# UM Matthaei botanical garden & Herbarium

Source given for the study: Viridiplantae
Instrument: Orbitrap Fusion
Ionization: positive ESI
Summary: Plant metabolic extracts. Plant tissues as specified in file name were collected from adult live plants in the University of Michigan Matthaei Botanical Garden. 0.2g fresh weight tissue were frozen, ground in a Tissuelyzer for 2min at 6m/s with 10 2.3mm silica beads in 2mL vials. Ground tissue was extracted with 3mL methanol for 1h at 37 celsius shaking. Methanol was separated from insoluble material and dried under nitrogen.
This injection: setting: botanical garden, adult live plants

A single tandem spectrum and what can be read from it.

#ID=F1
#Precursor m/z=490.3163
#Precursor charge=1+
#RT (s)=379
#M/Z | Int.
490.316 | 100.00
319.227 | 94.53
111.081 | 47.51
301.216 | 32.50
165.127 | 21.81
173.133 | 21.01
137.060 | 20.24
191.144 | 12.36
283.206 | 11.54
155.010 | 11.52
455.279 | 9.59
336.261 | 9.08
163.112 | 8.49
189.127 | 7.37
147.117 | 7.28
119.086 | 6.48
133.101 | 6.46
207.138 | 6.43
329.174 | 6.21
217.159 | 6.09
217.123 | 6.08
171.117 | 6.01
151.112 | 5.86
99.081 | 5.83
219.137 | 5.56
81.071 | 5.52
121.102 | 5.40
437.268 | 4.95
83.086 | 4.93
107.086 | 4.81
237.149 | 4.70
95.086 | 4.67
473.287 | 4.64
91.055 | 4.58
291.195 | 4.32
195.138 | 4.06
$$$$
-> Ion formula probably C28H44NO6+. (p = 0.88).
Peak formulas, by exact mass: 490.316 C28H44NO6+ (precursor); 455.279 C28H39O5+; 437.268 C28H37O4+; 329.174 C20H25O4+; 319.227 C20H31O3+; 301.216 C20H29O2+; 291.195 C18H27O3+; 283.206 C20H27O+; 237.149 C14H21O3+; 219.137 C14H19O2+; 217.159 C15H21O+; 217.123 C14H17O2+; 207.138 C13H19O2+; 195.138 C12H19O2+; 191.144 C13H19O+; 189.127 C13H17O+; 173.133 C13H17+; 171.117 C13H15+; 165.127 C11H17O+; 163.112 C11H15O+; 151.112 C10H15O+; 147.117 C11H15+; 137.060 C8H9O2+; 133.101 C10H13+; 121.102 C9H13+; 119.086 C9H11+; 111.081 C7H11O+; 107.086 C8H11+; 99.081 C6H11O+; 95.086 C7H11+; 91.055 C7H7+; 83.086 C6H11+; 81.071 C6H9+
